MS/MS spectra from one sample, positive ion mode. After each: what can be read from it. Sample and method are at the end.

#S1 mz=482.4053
89.0598:999 90.0631:35 130.0654:41 133.0863:591 134.0896:38 159.0918:505 177.1123:141 187.0870:88 188.0712:35 283.1752:442[C12H27O7+ (loss of C13H29N)] 284.1783:64 343.2213:43 369.2901:82 397.2847:36
Assignment: C25H56NO7+; most likely C25H52O7 as [M+NH4]+. No structure assigned. Likely class: Organooxygen compounds. Estimated probability 0.94. Retention time: 6.3 min.
Structure candidates for C25H52O7 [M+NH4]+, most likely first: CCCCCCCCCCCCCOCCOCCOCCOCCOCCOCCO: 50% | none of these: 50%

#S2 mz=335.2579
67.0546:378[C5H7+] 69.0702:347[C5H9+] 79.0545:397[C6H7+] 81.0701:700[C6H9+] 85.0285:744 93.0700:449[C7H9+] 95.0492:434[C6H7O+] 95.0856:790[C7H11+] 97.0647:351[C6H9O+] 107.0857:380[C8H11+] 109.1013:538[C8H13+] 113.0599:999[C6H9O2+] 119.0858:441[C9H11+] 121.1015:542[C9H13+]
Assignment: Level 3: related to the [M+H]+ ion of 14-(hydroxymethyl)-5,9-dimethyltetracyclo[11.2.1.0,.0,]hexadecan-5-ol, CC1(O)CCCC2(C)C1CCC13CC(CO)C(CCC12)C3, with +C2H2O (+42.0106 Da). So [M+H]+ of C21H34O3. The formula is firmer than the structure. Retention time: 5.8 min.

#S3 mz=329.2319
67.0546:672[C5H7+] 81.0701:999[C6H9+] 83.0857:428[C6H11+] 93.0700:470[C7H9+] 95.0856:925[C7H11+] 109.1013:730[C8H13+] 121.1014:528[C9H13+] 135.1171:615[C10H15+ (loss of C8H18O5)] 139.0757:510[C8H11O2+ (loss of C10H22O3)] 175.0968:369 201.1643:483 219.1745:446 277.2162:695 295.2266:543
Assignment: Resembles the [M+H]+ spectrum of FA 18:2;O (m/z 297.2424); the precursor differs by +O2. That gives C18H32O5 ([M+H]+). The formula is firmer than the structure. Retention time: 4.9 min.

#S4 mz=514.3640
81.0699:56[C6H9+] 91.8884:73 95.0857:52[C7H11+] 109.1013:69[C8H13+] 130.0656:110[C9H8N+] 159.0917:999[C10H11N2+] 160.0953:82 170.0602:57[C11H8NO+] 184.8891:57 187.0869:136[C11H11N2O+] 188.0706:84[C11H10NO2+] 369.2900:135[C24H37N2O+ (loss of C6H11NO3)] 397.2856:81[C25H37N2O2+ (loss of C5H11NO2)] 514.3592:57[C30H48N3O4+ precursor]
Assignment: C30H48N3O4+; most likely C30H47N3O4 as [M+H]+. No structure assigned. Likely class: Carboxylic acids and derivatives. Estimated probability 0.99. Retention time: 6.4 min.
Structure candidates for C30H47N3O4 [M+H]+, most likely first: CCCCCCCCCCCCCC(=O)NC(Cc1c[nH]c2ccccc12)C(=O)NC(C(=O)O)C(C)C (in silico): 13% | CCCCCCCCCCCCCC(=O)NC(C(=O)NC(Cc1c[nH]c2ccccc12)C(=O)O)C(C)C (in silico): 5% | none of these: 82%

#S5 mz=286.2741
57.0704:70[C4H9+] 62.0605:999[C2H8NO+] 67.0546:36 69.0702:46[C5H9+] 71.0858:55[C5H11+] 81.0700:65[C6H9+] 83.0857:38 95.0855:52[C7H11+ (loss of C10H25NO2)] 109.1014:66[C8H13+ (loss of C9H23NO2)] 111.1170:32 123.1170:41[C9H15+ (loss of C8H21NO2)] 149.1327:30 269.2476:123[C17H33O2+ (loss of NH3)] 286.2742:146[C17H36NO2+ precursor]
Assignment: NAE 15:0, C17H35NO2, [M+H]+; N-acylethanolamine by its class-specific fragments. Retention time: 5.7 min.

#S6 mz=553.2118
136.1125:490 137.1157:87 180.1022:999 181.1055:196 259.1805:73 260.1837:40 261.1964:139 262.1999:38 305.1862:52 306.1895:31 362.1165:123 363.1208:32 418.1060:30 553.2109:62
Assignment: No confident match or formula. Retention time: 5.0 min.

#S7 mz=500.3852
90.0914:911[C4H12NO+] 91.0948:49 129.1026:74[C6H13N2O+] 130.0654:98[C9H8N+] 133.1013:73[C10H13+] 141.1026:84[C7H13N2O+] 159.0918:999[C10H11N2+] 160.0954:87 187.0870:179[C11H11N2O+] 188.0710:59[C11H10NO2+] 353.3166:86[C21H41N2O2+ (loss of C9H9NO)] 365.3168:46[C22H41N2O2+ (loss of C8H9NO)] 383.3060:160[C25H39N2O+ (loss of C5H11NO2)] 482.3745:50[C30H48N3O2+ (loss of H2O)]
Assignment: Best ion formula, uncertain: C30H50N3O3+. Likely class: Carboxylic acids and derivatives. Estimated probability 0.87. Retention time: 6.2 min.

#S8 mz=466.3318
81.0700:155[C6H9+] 94.0652:134[C6H8N+] 95.0856:139[C7H11+] 107.0857:155[C8H11+] 109.1014:207[C8H13+] 133.1015:134[C10H13+] 145.1015:689[C11H13+] 149.1326:214[C11H17+] 199.1487:180[C15H19+] 213.1642:171[C16H21+] 309.2578:999[C23H33+ (loss of C7H11NO3)] 310.2609:285 337.2530:251[C24H33O+ (loss of C6H11NO2)] 355.2634:418[C24H35O2+ (loss of C6H9NO)]
Assignment: C30H44NO3+; most likely C30H43NO3 as [M+H]+. No structure assigned. Likely class: Steroids and steroid derivatives. Estimated probability 0.94. Retention time: 5.4 min.
Structure candidates for C30H43NO3 [M+H]+, most likely first: CC(CCC(=O)Nc1ccccc1)C1CCC2C3CCC4CC(O)CCC4(C)C3CC(=O)C12C (in silico): 17% | none of these: 83%

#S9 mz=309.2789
69.0702:250[C5H9+] 81.0701:504[C6H9+] 93.0701:218[C7H9+] 95.0856:999[C7H11+] 97.1013:227[C7H13+] 99.0805:224[C6H11O+] 107.0858:372[C8H11+] 109.1014:607[C8H13+] 121.1014:283[C9H13+ (loss of C11H24O2)] 123.1171:350[C9H15+ (loss of C11H22O2)] 135.1171:207[C10H15+ (loss of C10H22O2)] 149.1329:343[C11H17+ (loss of C9H20O2)] 163.1483:240[C12H19+ (loss of C8H18O2)] 291.2684:303[C20H35O+ (loss of H2O)]
Assignment: The ion is C20H37O2+. Likely class: Fatty Acyls. Estimated probability 1.00. Retention time: 6.2 min.

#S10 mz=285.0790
91.0542:9[C7H7+ (loss of C9H7ClN2O)] 105.0337:25[C7H5O+ (loss of C9H9ClN2)] 154.0420:69[C8H9ClN+ (loss of C8H5NO)] 156.0389:15 182.0369:23[C9H9ClNO+ (loss of C7H5N)] 193.0890:26[C14H11N+•] 222.1153:41[C15H14N2+•] 228.0575:32[C14H11ClN+ (loss of C2H3NO)] 229.0609:6 240.2323:11 257.0841:61[C15H14ClN2+ (loss of CO)] 258.0878:11 259.0806:11 285.0790:999[C16H14ClN2O+ precursor]
Assignment: C16H14ClN2O+; most likely C16H13ClN2O as [M+H]+. No structure assigned. Likely class: Benzodiazepines. Estimated probability 1.00. Retention time: 4.3 min.

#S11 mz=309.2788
55.0548:290[C4H7+] 57.0704:439[C4H9+] 67.0546:417[C5H7+] 69.0702:913[C5H9+] 71.0859:270[C5H11+] 81.0701:836[C6H9+] 83.0857:738[C6H11+] 93.0700:319[C7H9+] 95.0856:999[C7H11+] 97.1013:484[C7H13+] 107.0856:337[C8H11+] 109.1014:890[C8H13+] 121.1014:316[C9H13+ (loss of C11H24O2)] 123.1171:414[C9H15+ (loss of C11H22O2)]
Assignment: The ion is C20H37O2+. Likely class: Fatty Acyls. Estimated probability 1.00. Retention time: 5.8 min.

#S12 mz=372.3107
60.0449:159[C2H6NO+] 67.0546:194[C5H7+] 69.0703:152[C5H9+] 81.0701:258[C6H9+] 83.0857:120[C6H11+] 95.0855:269[C7H11+] 109.1014:192[C8H13+] 252.2689:348[C17H34N+ (loss of C4H8O4)] 294.2789:172[C19H36NO+ (loss of C2H6O3)] 309.2578:473 312.2897:999[C19H38NO2+ (loss of C2H4O2)] 313.2939:159 354.3003:199[C21H40NO3+ (loss of H2O)] 355.2646:315
Assignment: The ion is C21H42NO4+. Estimated probability 1.00. Retention time: 6.2 min.

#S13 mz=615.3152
81.0700:47[C6H9+] 95.0856:46[C7H11+] 148.0735:243[C7H11NNaO+] 184.0734:40 187.1233:64[C12H15N2+] 202.0844:999[C10H13NNaO2+] 203.0878:131 279.2319:47[C18H31O2+] 297.2416:39 311.1362:91 315.1681:713[C16H24N2NaO3+] 316.1713:159 327.1683:245[C17H24N2NaO3+] 328.1717:85
Assignment: C33H44N4NaO6+; most likely C33H44N4O6 as [M+Na]+. No structure assigned. Likely class: Tetrapyrroles and derivatives. Estimated probability 0.96. Retention time: 5.8 min.
Structure candidates for C33H44N4O6 [M+Na]+, most likely first: C=CC1=C(C)C(Cc2[nH]c(CC3=C(CCC(=O)O)C(C)C(=CC4NC(=O)C(C)C4CC)N3)c(CCC(=O)O)c2C)NC1=O: 14% | none of these: 86%

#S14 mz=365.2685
57.0704:142[C4H9+] 69.0702:74[C5H9+] 85.0650:103[C5H9O+] 109.1016:94[C8H13+] 123.0808:74[C8H11O+] 135.1171:79[C10H15+] 173.0113:74 174.9903:90 184.8894:114 193.1231:80[C12H17O2+ (loss of C10H20O2)] 263.2007:999[C17H27O2+ (loss of C5H10O2)] 264.2043:200 303.1463:152 306.2798:191
Assignment: The ion is C22H37O4+. Estimated probability 0.96. Retention time: 6.4 min.

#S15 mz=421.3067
67.0546:183[C5H7+] 72.0811:137[C4H10N+] 81.0701:187[C6H9+] 95.0857:123[C7H11+] 114.0916:511[C6H12NO+] 131.1182:229[C6H15N2O+] 147.0807:170[C10H11O+] 151.0755:124[C9H11O2+] 175.0758:138[C11H11O2+] 255.1746:142 273.1844:157[C18H25O2+ (loss of C6H16N2O2)] 344.2586:140[C22H34NO2+ (loss of C2H7NO2)] 403.2957:999[C24H39N2O3+ (loss of H2O)] 404.2986:241
Assignment: C24H41N2O4+; most likely C24H40N2O4 as [M+H]+. No structure assigned. Estimated probability 0.82. Retention time: 4.5 min.

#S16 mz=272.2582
57.0705:63[C4H9+] 69.0703:36[C5H9+] 71.0860:41[C5H11+] 72.0811:220[C4H10N+] 83.0857:41[C6H11+ (loss of C10H23NO2)] 90.0551:110 90.0914:999[C4H12NO+ (loss of C12H22O)] 90.9767:141 95.0857:71[C7H11+ (loss of C9H23NO2)] 97.0649:52 109.1017:56[C8H13+ (loss of C8H21NO2)] 228.1962:41 255.2319:45[C16H31O2+ (loss of NH3)] 272.2584:157[C16H34NO2+ precursor]
Assignment: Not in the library, but it fragments like Lauric isopropanolamide (CCCCCCCCCCCC(=O)NCC(C)O) offset by +14.0157 = +CH2. Formula C16H33NO2, [M+H]+. The scaffold is a hypothesis. Retention time: 5.3 min.

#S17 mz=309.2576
69.0702:75[C5H9+] 81.0701:124[C6H9+] 83.0857:95[C6H11+] 95.0856:185[C7H11+] 107.0856:68[C8H11+] 109.1014:156[C8H13+] 121.1016:83[C9H13+ (loss of C14H20)] 123.1172:85[C9H15+ (loss of C14H18)] 145.1015:403[C11H13+ (loss of C12H20)] 149.1328:179[C11H17+ (loss of C12H16)] 199.1488:68[C15H19+ (loss of C8H14)] 201.1647:77[C15H21+ (loss of C8H12)] 227.1795:87[C17H23+ (loss of C6H10)] 309.2579:999[C23H33+ precursor]
Assignment: The ion is C23H33+. Possibly formed in the source. Estimated probability 0.92. Retention time: 4.7 min.

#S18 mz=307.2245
57.0705:93[C4H9+] 67.0546:95[C5H7+] 69.0703:135[C5H9+] 81.0702:237[C6H9+] 90.9770:121 95.0858:224[C7H11+] 107.0859:164[C8H11+] 109.1015:169[C8H13+ (loss of C9H19NaO3)] 121.1015:178[C9H13+ (loss of C8H19NaO3)] 145.1018:146[C11H13+ (loss of C6H19NaO3)] 147.1173:95[C11H15+ (loss of C6H17NaO3)] 182.1184:129 291.1945:108 307.2244:999[C17H32NaO3+ precursor]
Assignment: The ion is C17H32NaO3+. This ion alone may not settle the call. Estimated probability 0.92. Retention time: 4.8 min.

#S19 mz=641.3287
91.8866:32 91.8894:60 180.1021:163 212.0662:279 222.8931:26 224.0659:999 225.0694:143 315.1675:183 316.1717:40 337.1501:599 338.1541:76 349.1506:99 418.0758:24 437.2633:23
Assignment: No confident match or formula. Retention time: 4.5 min.

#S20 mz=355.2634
81.0701:98[C6H9+] 95.0857:114[C7H11+] 107.0857:98[C8H11+] 109.1014:76[C8H13+] 121.1015:86[C9H13+] 145.1016:439[C11H13+] 147.1172:104[C11H15+] 149.1328:241[C11H17+] 161.1326:80[C12H17+ (loss of C12H18O2)] 215.1796:75[C16H23+ (loss of C8H12O2)] 309.2579:999[C23H33+ (loss of CH2O2)] 310.2613:292 337.2529:171[C24H33O+ (loss of H2O)] 355.2634:911[C24H35O2+ precursor]
Assignment: The ion is C24H35O2+. Likely class: Steroids and steroid derivatives. Possibly formed in the source. Estimated probability 1.00. Retention time: 4.7 min.

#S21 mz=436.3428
81.0701:246[C6H9+] 95.0856:278[C7H11+] 109.1014:271[C8H13+] 121.1013:200[C9H13+] 145.1014:649[C11H13+] 147.1172:226[C11H15+] 159.1169:220[C12H15+] 215.1799:207[C16H23+] 309.2578:999[C23H33+ (loss of C3H13NO4)] 310.2607:227 337.2527:212[C24H33O+ (loss of C2H13NO3)] 355.2636:589[C24H35O2+ (loss of C2H11NO2)] 373.2741:470[C24H37O3+ (loss of C2H9NO)] 419.3146:254
Assignment: Level 3: related to the [M+NH4]+ ion of 12-Ketolithocholic acid, CC(CCC(=O)O)C1CCC2C3CCC4CC(O)CCC4(C)C3CC(=O)C12C, with +C2H4 (+28.0313 Da). So [M+NH4]+ of C26H42O4. The formula is firmer than the structure. Retention time: 5.8 min.

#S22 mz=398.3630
55.0547:40[C4H7+] 69.0702:70[C5H9+] 71.0858:46[C5H11+] 81.0700:53[C6H9+] 83.0857:50[C6H11+] 95.0856:67[C7H11+] 109.1014:45[C8H13+] 119.0857:55[C9H11+] 137.0602:72[C8H9O2+] 177.0913:44 309.2788:999[C20H37O2+ (loss of C4H11NO)] 310.2823:224 381.3155:41 398.3631:443[C24H48NO3+ precursor]
Assignment: The ion is C24H48NO3+. Likely class: Fatty Acyls. Estimated probability 1.00. Retention time: 5.5 min.
Structure candidates for C24H48NO3 [M]+, most likely first: CCCCCCCCC=CCCCCCCCC(=O)OCC[N+](C)(C)CCO: 46% | none of these: 54%

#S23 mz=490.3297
69.0705:86[C5H9+] 91.8880:90 95.0858:116[C7H11+] 107.0857:85[C8H11+] 109.1015:67[C8H13+] 121.1016:90[C9H13+] 133.0868:71 133.1018:64[C10H13+] 149.0967:71[C10H13O+] 165.0915:230[C10H13O2+] 205.1598:65[C14H21O+] 230.2711:67 237.2015:64 490.3300:999[C30H45NNaO3+ precursor]
Assignment: C30H45NNaO3+; most likely C30H45NO3 as [M+Na]+. No structure assigned. Likely class: Steroids and steroid derivatives. This ion alone may not settle the call. Estimated probability 0.92. Retention time: 5.7 min.

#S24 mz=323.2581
67.0546:290[C5H7+] 69.0702:390[C5H9+] 81.0701:804[C6H9+] 83.0857:257[C6H11+] 95.0856:999[C7H11+] 97.1013:295[C7H13+] 99.0441:421[C5H7O2+] 107.0857:342[C8H11+] 109.1014:722[C8H13+] 111.1170:285[C8H15+] 121.1015:299[C9H13+] 123.1170:563[C9H15+] 135.1172:350[C10H15+ (loss of C10H20O3)] 137.1329:295[C10H17+ (loss of C10H18O3)]
Assignment: The ion is C20H35O3+. Estimated probability 1.00. Retention time: 5.8 min.

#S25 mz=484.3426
81.0700:173[C6H9+] 95.0856:167[C7H11+] 107.0857:226[C8H11+] 110.0603:999[C6H8NO+] 135.1172:190[C10H15+] 161.1325:188[C12H17+] 192.1024:288[C11H14NO2+] 215.1797:221[C16H23+] 229.1589:201[C16H21O+] 321.2581:297[C24H33+ (loss of C6H13NO4)] 339.2686:655[C24H35O+ (loss of C6H11NO3)] 340.2721:199 448.3213:583[C30H42NO2+ (loss of 2 H2O)] 449.3249:261
Assignment: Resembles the [M+H]+ spectrum of Phe-HDCA (CC(CCC(=O)NC(Cc1ccccc1)C(=O)O)C1CCC2C3CC(O)C4CC(O)CCC4(C)C3CCC12C, m/z 540.3684); the precursor differs by -C3H4O. Formula C30H45NO4, [M+H]+. Treat the relationship as a lead only. Retention time: 5.5 min.

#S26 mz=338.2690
81.0701:502[C6H9+] 95.0856:590[C7H11+] 105.0700:318[C8H9+] 107.0857:368[C8H11+] 109.1014:275[C8H13+] 119.0858:479[C9H11+] 121.1015:999[C9H13+] 123.1172:331[C9H15+] 133.1015:298[C10H13+] 161.1325:429[C12H17+ (loss of C8H19NO3)] 189.1644:648[C14H21+ (loss of C6H15NO3)] 229.1954:390[C17H25+ (loss of C3H11NO3)] 285.2219:305[C20H29O+ (loss of 2 H2O + NH3)] 303.2321:890[C20H31O2+ (loss of H2O + NH3)]
Assignment: C20H36NO3+; most likely C20H32O3 as [M+NH4]+. No structure assigned. Estimated probability 0.89. Retention time: 5.3 min.

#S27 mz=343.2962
81.0702:65[C6H9+] 86.0967:67[C5H12N+] 89.0598:85 95.0858:59[C7H11+] 121.1017:59[C9H13+] 133.1018:58[C10H13+] 202.0850:48 240.2323:999[C15H30NO+ (loss of C4H9NO2)] 241.2360:177 263.2011:59 273.1858:69 285.1969:97 291.1956:90 309.2061:66
Assignment: The ion is C19H39N2O3+. Likely class: Carboxylic acids and derivatives. Estimated probability 1.00. Retention time: 4.4 min.

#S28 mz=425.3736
69.0702:30 72.0811:57[C4H10N+] 90.0914:999[C4H12NO+] 91.0947:41 95.0856:40[C7H11+] 100.0757:102[C5H10NO+] 109.1013:35 143.1182:129[C7H15N2O+] 149.0964:43[C10H13O+] 151.0757:39 165.0913:118[C10H13O2+] 183.0422:35 407.3634:158[C25H47N2O2+ (loss of H2O)] 408.3670:42
Assignment: Best ion formula, uncertain: C25H49N2O3+. Estimated probability 0.85. Retention time: 6.4 min.

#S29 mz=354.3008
67.0546:159[C5H7+] 81.0700:246[C6H9+] 83.0493:160[C5H7O+] 93.0699:97[C7H9+] 95.0856:275[C7H11+] 107.0858:102[C8H11+] 109.1014:101[C8H13+] 121.1015:179[C9H13+] 135.1171:125[C10H15+] 137.1326:87[C10H17+] 236.2373:999[C16H30N+ (loss of C5H10O3)] 237.2408:155 336.2894:372[C21H38NO2+ (loss of H2O)] 337.2924:86
Assignment: C21H40NO3+; most likely C21H39NO3 as [M+H]+. No structure assigned. Estimated probability 0.87. Retention time: 4.3 min.

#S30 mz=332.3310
58.0656:250[C3H8N+] 81.0700:26[C6H9+] 91.0543:622[C7H7+] 92.0576:43 93.0699:19 95.0856:19 97.0649:21 119.0858:114[C9H11+] 135.0444:29 149.0599:23 212.2377:21 240.2687:274[C16H34N+ (loss of C7H8)] 241.2721:54 332.3313:999[C23H42N+ precursor]
Assignment: [M]+ of C23H42N: Benzyl-dimethyl-tetradecylammonium, CCCCCCCCCCCCCC[N+](C)(C)Cc1ccccc1, or an isomer much like it. Likely class: Benzene and substituted derivatives. Estimated probability 0.93. Retention time: 5.4 min.
Structure candidates for C23H42N [M]+, most likely first: Benzyl-dimethyl-tetradecylammonium, CCCCCCCCCCCCCC[N+](C)(C)Cc1ccccc1: 93% | none of these: 7%

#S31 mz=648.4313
57.0704:75[C4H9+] 71.0858:196[C5H11+] 85.1013:151[C6H13+] 87.0442:515[C4H7O2+] 89.0598:198[C4H9O2+] 103.0391:999[C4H7O3+] 121.0651:100[C8H9O+] 131.0708:145[C6H11O3+] 133.0862:108[C6H13O3+] 147.0654:77[C6H11O4+] 165.0910:53[C10H13O2+] 175.0968:75[C8H15O4+] 247.2056:119[C17H27O+] 291.2317:159[C19H31O2+]
Assignment: C33H62NO11+; most likely C33H58O11 as [M+NH4]+. No structure assigned. Likely class: Phenol ethers. Estimated probability 0.98. Retention time: 5.8 min.
Structure candidates for C33H58O11 [M+NH4]+, most likely first: CCCCCCCCCc1ccc(OCCOCCOCCOCCOCCOCCOCCOCCOCC(=O)O)cc1 (in silico): 11% | CCC(C)CCC(CC)c1ccc(OCCOCCOCCOCCOCCOCCOCCOCCOCC(=O)O)cc1: 5% | none of these: 84%

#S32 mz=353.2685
67.0546:465[C5H7+] 69.0702:480[C5H9+] 71.0858:493[C5H11+] 81.0700:912[C6H9+] 83.0857:373[C6H11+] 95.0856:840[C7H11+] 99.0806:350 107.0857:304[C8H11+] 109.1013:466[C8H13+] 165.1276:999 209.1905:287 289.2527:290[C20H33O+ (loss of CH2O2 + H2O)] 317.2476:846[C21H33O2+ (loss of 2 H2O)] 335.2582:902[C21H35O3+ (loss of H2O)]
Assignment: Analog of Isomuronic acid (CC(=O)CCCCCCCCCCCCCC1OC(=O)C(C)=C1C(=O)O); mass difference -13.9793, +H2 -O. Likely C21H36O4, observed as [M+H]+. The scaffold is a hypothesis. Retention time: 5.7 min.

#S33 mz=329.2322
67.0546:257[C5H7+] 81.0701:512[C6H9+] 95.0856:635[C7H11+] 107.0856:242[C8H11+] 109.1013:308[C8H13+] 113.0962:208[C7H13O+] 121.1013:310[C9H13+] 135.1172:233[C10H15+ (loss of C8H18O5)] 265.2165:242[C17H29O2+ (loss of CH2O2 + H2O)] 275.2006:380[C18H27O2+ (loss of 3 H2O)] 277.2168:360 293.2114:999[C18H29O3+ (loss of 2 H2O)] 294.2145:263 295.2273:369
Assignment: The ion is C18H33O5+. Likely class: Fatty Acyls. Estimated probability 1.00. Retention time: 4.5 min.
